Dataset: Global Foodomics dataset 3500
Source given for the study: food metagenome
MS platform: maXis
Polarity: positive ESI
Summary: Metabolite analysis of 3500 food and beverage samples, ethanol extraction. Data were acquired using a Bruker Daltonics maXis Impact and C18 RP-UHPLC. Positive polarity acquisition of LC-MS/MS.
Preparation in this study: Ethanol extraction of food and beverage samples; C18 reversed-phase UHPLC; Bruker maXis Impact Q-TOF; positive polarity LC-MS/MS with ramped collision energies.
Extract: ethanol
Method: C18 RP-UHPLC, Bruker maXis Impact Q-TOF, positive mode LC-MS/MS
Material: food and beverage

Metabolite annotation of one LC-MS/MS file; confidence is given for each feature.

Scan(id="F1", pepmass=215.1387, charge="1+", rt_sec=26, msms=[(70.0661,21),(72.0803,18,"C4H10N+ valine immonium"),(116.0699,100,"C5H10NO2+ (*N1CCCC1C(=O)O)"),(117.0733,4),(125.0692,8)])
Call: [M+H]+, C10H18N2O3, CC(C)C(N)C(=O)N1CCCC1C(=O)O, Valylproline [level 2]

Scan(id="F2", pepmass=407.2287, charge="1+", rt_sec=36, msms=[(98.0595,18,"C5H8NO+"),(126.0544,31,"C6H8NO2+"),(167.1189,8),(195.1119,20,"C10H15N2O2+"),(213.1238,100,"C10H17N2O3+"),(214.1285,17),(242.0977,22),(310.1735,49,"C15H24N3O4+ (loss of C5H7NO)"),(311.1795,8),(407.2264,17,"C20H31N4O5+ precursor")])
Call: Likely formula C20H30N4O5 ([M+H]+, ion C20H31N4O5+). (p = 0.99).
Structure candidates for C20H30N4O5 [M+H]+, most likely first: O=C(O)C1CCCN1C(=O)C1CCCN1C(=O)C1CCCN1C(=O)C1CCCN1 (in silico): 0.22; O=C(OC(=O)C1CCCN1C(=O)C1CCCN1)C1CCCN1C(=O)C1CCCN1: 0.04; not listed: 0.74

Scan(id="F3", pepmass=302.1497, charge="1+", rt_sec=196, msms=[(114.0544,7),(116.0717,6),(130.0641,14),(132.0801,42,"C9H10N+"),(133.0842,5),(142.0661,7),(144.0796,10,"C10H10N+"),(159.0912,100,"C10H11N2+"),(160.0950,10),(170.0605,17,"C11H8NO+")])
Call: [M+H]+ of C16H19N3O3. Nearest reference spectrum trp-pro, NC(Cc1c[nH]c2ccccc12)C(=O)N1CCCC1C(=O)O; the fit is partial, so an isomer is as likely.

Scan(id="F4", pepmass=631.3097, charge="1+", rt_sec=233, msms=[(70.0665,14),(120.0798,24,"C8H10N+"),(213.0862,32,"C9H13N2O4+"),(217.1327,63,"C13H17N2O+"),(245.1288,41,"C14H17N2O2+"),(310.1400,22),(387.1877,34),(484.2401,100),(485.2454,34),(631.3089,41,"C30H43N6O9+ precursor")])
Call: Likely formula C30H42N6O9 ([M+H]+, ion C30H43N6O9+). Likely class: Polypeptides. (p = 0.91).
Structure candidates for C30H42N6O9 [M+H]+, most likely first: CC(C)C(NC(=O)C(CC(=O)O)NC(=O)C1CCCN1C(=O)C1CCCN1C(=O)C(N)Cc1ccccc1)C(=O)NCC(=O)O (in silico): 0.23; not listed: 0.77

Scan(id="F5", pepmass=230.1284, charge="1+", rt_sec=254, msms=[(119.0848,32,"C9H11+"),(133.0998,7,"C10H13+ (loss of C3H3N3O)"),(144.0806,39,"C10H10N+ (loss of C3H6N2O)"),(145.0879,100,"C10H11N+•"),(146.0944,10),(158.0959,21,"C11H12N+ (loss of C2H4N2O)"),(160.1117,56,"C11H14N+ (loss of C2H2N2O)"),(161.1149,8),(215.1075,9),(230.1294,54,"C13H16N3O+ precursor")])
Call: Likely formula C13H15N3O ([M+H]+, ion C13H16N3O+). (p = 0.95).
Structure candidates for C13H15N3O [M+H]+, most likely first: Cc1cc(C)c(C=C2N=C(N)NC2=O)c(C)c1: 0.12; not listed: 0.88

Scan(id="F6", pepmass=507.3540, charge="1+", rt_sec=341, msms=[(110.0710,50,"C5H8N3+"),(156.0763,100,"C6H10N3O2+"),(157.0783,7),(164.0816,8),(181.1063,6),(210.0861,11),(227.1137,15),(489.3439,28,"C27H45N4O4+ (loss of H2O)"),(490.3466,10),(507.3542,20,"C27H47N4O5+ precursor")])
Call: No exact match. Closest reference: *NC(Cc1ncc[nH]1)C(=O)O with * = one 18:1 acyl chain ([M+H]+ 420.3221), shifted by +87.0320 (+C3H5NO2). Likely C27H46N4O5, observed as [M+H]+. Treat the relationship as a lead only.

Scan(id="F7", pepmass=413.3367, charge="1+", rt_sec=341, msms=[(70.0662,16),(115.0861,100,"C5H11N2O+"),(116.0708,53,"C5H10NO2+"),(133.0975,21,"C5H13N2O2+"),(377.3149,17,"C23H41N2O2+ (loss of 2 H2O)"),(378.3025,40),(379.3045,14),(395.3261,42,"C23H43N2O3+ (loss of H2O)"),(396.3251,13),(413.3391,11,"C23H45N2O4+ precursor")])
Call: Likely formula C23H44N2O4 ([M+H]+, ion C23H45N2O4+). Likely class: Carboxylic acids and derivatives. (p = 0.96)

Scan(id="F8", pepmass=436.3176, charge="1+", rt_sec=343, msms=[(110.0708,64,"C5H8N3+"),(111.0735,3),(156.0766,100,"C6H10N3O2+"),(157.0798,7),(372.2997,7,"C23H38N3O+ (loss of CH2O2 + H2O)"),(390.3105,1),(418.3059,31,"C24H40N3O3+ (loss of H2O)"),(419.3103,9),(420.3136,2),(436.3187,10,"C24H42N3O4+ precursor")])
Call: Likely formula C24H41N3O4 ([M+H]+, ion C24H42N3O4+). (p = 0.99)

Scan(id="F9", pepmass=427.3536, charge="1+", rt_sec=344, msms=[(84.0812,39,"C5H10N+"),(95.0846,4,"C7H11+"),(129.1021,54,"C6H13N2O+"),(130.0856,79,"C6H12NO2+"),(131.0900,5),(147.1129,62,"C6H15N2O2+"),(148.1149,5),(409.3429,100,"C24H45N2O3+ (loss of H2O)"),(410.3462,25),(427.3515,15,"C24H47N2O4+ precursor")])
Call: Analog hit: 3-hydroxytetradecanoyl lysine | CCCCCCCCCCCC(O)CC(=O)NC(CCCCN)C(=O)O | [M+H]+ | delta +54.0470 | +C4H6. Formula C24H46N2O4, [M+H]+. The link is tentative.

Scan(id="F10", pepmass=331.2019, charge="1+", rt_sec=366, msms=[(112.0751,3),(115.0545,5,"C9H7+"),(135.0437,17,"C8H7O2+"),(143.0481,5,"C10H7O+"),(171.0427,8,"C11H7O2+"),(173.0600,5,"C11H9O2+"),(201.0543,100,"C12H9O3+"),(202.0558,10),(286.1440,62,"C17H20NO3+ (loss of C2H7N)"),(287.1478,12)])
Call: Likely formula C19H26N2O3 ([M+H]+, ion C19H27N2O3+). Likely class: Benzodioxoles. (p = 0.99)

Scan(id="F11", pepmass=428.3008, charge="1+", rt_sec=386, msms=[(81.0685,5),(84.0443,12,"C4H6NO+"),(95.0860,4,"C7H11+"),(102.0552,23,"C4H8NO2+"),(109.1002,6,"C8H13+"),(130.0489,73,"C5H8NO3+"),(147.1161,5,"C11H15+"),(148.0601,100,"C5H10NO4+"),(245.2234,4),(263.2366,6,"C18H31O+")])
Call: Likely formula C23H41NO6 ([M+H]+, ion C23H42NO6+). Likely class: Carboxylic acids and derivatives. (p = 0.94)

Scan(id="F12", pepmass=297.2426, charge="1+", rt_sec=397, msms=[(81.0702,51,"C6H9+"),(93.0698,38,"C7H9+"),(95.0858,100,"C7H11+"),(97.1009,31,"C7H13+"),(107.0849,41,"C8H11+"),(109.1008,64,"C8H13+"),(121.1009,70,"C9H13+"),(135.1164,72,"C10H15+"),(149.1323,66,"C11H17+"),(233.2257,30,"C17H29+ (loss of CH2O2 + H2O)")])
Call: The ion is C18H33O3+. (p = 1.00)

Scan(id="F13", pepmass=462.3221, charge="1+", rt_sec=408, msms=[(91.0561,2),(119.0484,6,"C8H7O+"),(123.0438,9,"C7H7O2+"),(136.0750,100,"C8H10NO+"),(137.0789,8),(147.0433,8,"C9H7O2+"),(165.0541,72,"C9H9O3+"),(166.0575,7),(182.0806,79,"C9H12NO3+"),(183.0839,7)])
Call: The ion is C27H44NO5+. Likely class: Carboxylic acids and derivatives. (p = 1.00)

Scan(id="F14", pepmass=279.2312, charge="1+", rt_sec=415, msms=[(67.0551,20),(81.0698,68,"C6H9+"),(93.0697,13,"C7H9+"),(95.0853,100,"C7H11+"),(107.0848,11,"C8H11+"),(109.1008,73,"C8H13+"),(121.1003,9,"C9H13+"),(123.1160,27,"C9H15+"),(135.1161,10,"C10H15+"),(279.2315,12,"C18H31O2+ precursor")])
Call: [M+H]+ of FA 18:3, C18H30O2; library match, given at the level the spectrum supports. (fatty acid)

Scan(id="F15", pepmass=255.2313, charge="1+", rt_sec=418, msms=[(81.0699,47,"C6H9+"),(83.0857,68,"C6H11+"),(93.0698,88,"C7H9+"),(95.0849,88,"C7H11+"),(97.0645,62,"C6H9O+"),(97.1010,69,"C7H13+"),(107.0851,89,"C8H11+"),(121.1004,100,"C9H13+"),(135.1158,97,"C10H15+"),(149.1321,63)])
Call: The ion is C16H31O2+. (p = 1.00)

Scan(id="F16", pepmass=545.4772, charge="1+", rt_sec=419, msms=[(135.1165,13,"C10H15+"),(139.1108,14,"C9H15O+"),(149.1317,14,"C11H17+"),(153.1268,14,"C10H17O+"),(167.1425,11,"C11H19O+"),(219.2099,56,"C16H27+"),(237.2208,72,"C16H29O+"),(238.2246,16),(255.2311,100,"C16H31O2+"),(256.2351,21)])
Call: The ion is C32H65O6+. Likely class: Fatty Acyls. (p = 0.99)

Scan(id="F17", pepmass=410.3260, charge="1+", rt_sec=426, msms=[(86.0963,67,"C5H12N+"),(93.0700,7,"C7H9+"),(95.0855,7,"C7H11+"),(121.1010,17,"C9H13+"),(132.1014,100,"C6H14NO2+"),(133.1053,12),(135.1157,10,"C10H15+"),(149.1311,15,"C11H17+"),(243.2095,7),(261.2219,19,"C18H29O+")])
Call: Likely formula C24H43NO4 ([M+H]+, ion C24H44NO4+). Likely class: Carboxylic acids and derivatives. (p = 0.94)

Scan(id="F18", pepmass=432.3073, charge="1+", rt_sec=427, msms=[(150.0557,5),(319.2234,10,"C18H32NaO3+"),(320.2304,11),(337.2054,5),(432.3072,100,"C24H43NNaO4+ precursor")])
Call: Likely formula C24H43NO4 ([M+Na]+, ion C24H43NNaO4+). Likely class: Carboxylic acids and derivatives. This ion alone may not settle the call. (p = 0.91)

Scan(id="F19", pepmass=430.2988, charge="1+", rt_sec=429, msms=[(95.0851,4,"C7H11+"),(104.0525,42,"C4H10NS+"),(109.1006,4,"C8H13+"),(133.0311,54,"C5H9O2S+"),(150.0577,100,"C5H12NO2S+"),(151.0615,8),(152.0536,5),(318.2769,4,"C21H36NO+"),(364.2853,31),(365.2891,7)])
Call: Likely formula C23H43NO4S ([M+H]+, ion C23H44NO4S+). Likely class: Carboxylic acids and derivatives. (p = 0.99)

Scan(id="F20", pepmass=412.2879, charge="1+", rt_sec=429, msms=[(81.0710,6),(95.0856,9,"C7H11+"),(102.0561,7),(104.0525,45,"C4H10NS+"),(133.0312,60,"C5H9O2S+"),(134.0321,5),(150.0583,100,"C5H12NO2S+"),(151.0585,5),(364.2867,37),(365.2895,8)])
Call: Likely formula C23H41NO3S ([M+H]+, ion C23H42NO3S+). Likely class: Carboxylic acids and derivatives. (p = 0.99)
